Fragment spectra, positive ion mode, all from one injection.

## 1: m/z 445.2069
95.0480,3; 145.0655,3
154.0971,3; 159.0813,5
175.0722,4; 177.1252,3
187.1210,4; 193.0914,3
199.1127,3 C14H15O+; 211.1163,3 C8H19O6+
217.1228,3 C14H17O2+; 229.1228,4 C15H17O2+
247.1316,13 C15H19O3+ loss of C6H14O7; 248.1400,4
265.1433,100 C15H21O4+ loss of C6H12O6; 266.1463,14
283.1603,3; 429.2293,5
Assignment: C21H32O10, [M+H]+: CC(C=CC1(O)C2(C)COC1(C)CC(OC1OC(CO)C(O)C(O)C1O)C2)=CC(=O)O or an isomer (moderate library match). Class: Lipids and lipid-like molecules / Prenol lipids. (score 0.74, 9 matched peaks). Eluted at 2.5 min.

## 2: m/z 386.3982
95.0838,4; 97.1055,2
166.1577,3 C11H20N+; 265.2596,5
277.2538,3; 293.2848,3
294.2859,2; 299.2588,2
324.3797,3; 327.2893,3
338.3821,3; 339.3839,3
350.3798,6 C24H48N+ loss of 2 H2O; 366.3111,3
368.3907,34 C24H50NO+ loss of H2O; 369.3930,4
384.3036,3; 386.3997,100 C24H52NO2+ precursor
Assignment: Ion formula C24H52NO2+; adduct and structure open. Eluted at 7.8 min.

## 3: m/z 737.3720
147.1222,6; 167.0809,6
193.0910,7; 213.1889,7
251.1257,6; 255.2289,6 C12H27N6+
273.1724,9; 320.2292,9
341.2085,35; 341.2678,100
342.2730,28; 362.2749,7
373.2009,8; 399.2281,7
421.2164,36; 443.2063,56
444.2113,12; 734.3890,8
Assignment: Best formula C41H46F2N8O3 as [M+H]+; not identified further. Eluted at 5.9 min.

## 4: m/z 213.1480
81.0711,12 C6H9+ loss of C6H12O3; 83.0886,6
93.0722,19; 95.0852,7 C7H11+ loss of C5H10O3
97.0634,11 C6H9O+ loss of C6H12O2; 105.0709,9 C8H9+ loss of C4H12O3
117.0751,12; 125.0608,6 C7H9O2+ loss of C5H12O
135.1170,7 C10H15+ loss of C2H6O3; 149.1329,57 C11H17+ loss of CH2O2 + H2O
150.1327,6; 159.1167,37 C12H15+ loss of 3 H2O
167.1410,12; 177.1265,10 C12H17O+ loss of 2 H2O
178.1302,6; 195.1387,100 C12H19O2+ loss of H2O
196.1408,6; 213.1499,57 C12H21O3+ precursor
Assignment: Ion formula C12H21O3+; adduct and structure open. Eluted at 4.2 min.

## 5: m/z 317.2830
95.0860,12 C7H11+; 99.1154,6 C7H15+
121.1011,10 C9H13+ loss of C13H24O; 145.1062,6
149.0612,11; 149.1336,8
159.1159,10 C12H15+ loss of C10H22O; 162.1259,6
175.1489,5 C13H19+ loss of C9H18O; 181.1653,9
187.1507,5; 207.2069,6
217.2018,8; 243.2144,8
257.2116,6; 299.2731,47 C22H35+ loss of H2O
315.2107,5; 317.2830,100 C22H37O+ precursor
Assignment: Ion formula C22H37O+; adduct and structure open. Eluted at 8.3 min.

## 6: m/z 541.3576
89.0602,3; 133.0857,7 C6H13O3+
141.0943,3; 143.1035,4
149.1325,2; 171.1375,100 C10H19O2+
172.1402,10; 177.1106,4 C8H17O4+
181.1319,2; 195.1367,3
211.1427,2; 259.1912,2
283.1791,3; 291.1939,2
303.2057,4; 521.3373,3
541.3617,16 C26H53O11+ precursor
Assignment: C26H53O11+; most likely C26H52O11 as [M+H]+. No structure assigned. Eluted at 5.0 min.
Chance of each structure for C26H52O11 [M+H]+: CCCCCCCC(=O)OCCOCCOCCOCCOCCOCCOCCOCCOCCO: 51%; CCCCC(CC)C(=O)OCCOCCOCCOCCOCCOCCOCCOCCOCCO: 14%; not listed: 35%

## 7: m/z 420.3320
85.0982,3; 91.0545,7 C7H7+
133.0866,5; 149.0538,5
171.1371,100 C10H19O2+; 172.1436,11
173.1426,4; 177.0573,5
223.1129,6; 267.2072,4
280.2214,5; 317.2192,5
321.1370,5; 326.1284,3
338.1676,3; 363.1926,4
404.3140,4; 418.2223,7
Assignment: Ion formula C22H46NO6+; adduct and structure open. This ion alone may not settle the call. Eluted at 7.5 min.

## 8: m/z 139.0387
90.9462,2; 93.0703,2
121.0281,68 C7H5O2+ loss of H2O; 122.0294,3
139.0391,100 C7H7O3+ precursor
Assignment: Ion formula C7H7O3+; adduct and structure open. Possibly formed in the source. Eluted at 2.9 min.

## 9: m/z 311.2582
95.0840,10; 107.0868,8
109.1034,11; 121.0955,7
127.1111,15 C8H15O+ loss of C11H20O2; 133.1057,9
134.1052,6; 169.1265,14
175.1423,8; 181.1967,7
193.1969,11; 245.2286,7
263.2293,11; 265.2177,12 C17H29O2+ loss of C2H6O
279.2327,100 C18H31O2+ loss of CH4O; 280.2350,16
309.1720,11; 311.2619,34
Assignment: Ion formula C19H35O3+; adduct and structure open. Eluted at 7.3 min.

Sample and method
Organism or sample type: Homo sapiens
Mass spectrometer: maXis
Preparation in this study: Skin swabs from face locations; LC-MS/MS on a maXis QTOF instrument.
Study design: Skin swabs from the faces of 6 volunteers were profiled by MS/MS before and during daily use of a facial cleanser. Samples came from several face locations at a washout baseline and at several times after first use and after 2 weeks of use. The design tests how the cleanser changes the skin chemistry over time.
Treatment: Colgate facial cleanser
Material: facial skin swab
Time: day 1, 8 hours after first use
Study: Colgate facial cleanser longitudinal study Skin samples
Tags: Facial cleanser, skin, temporal
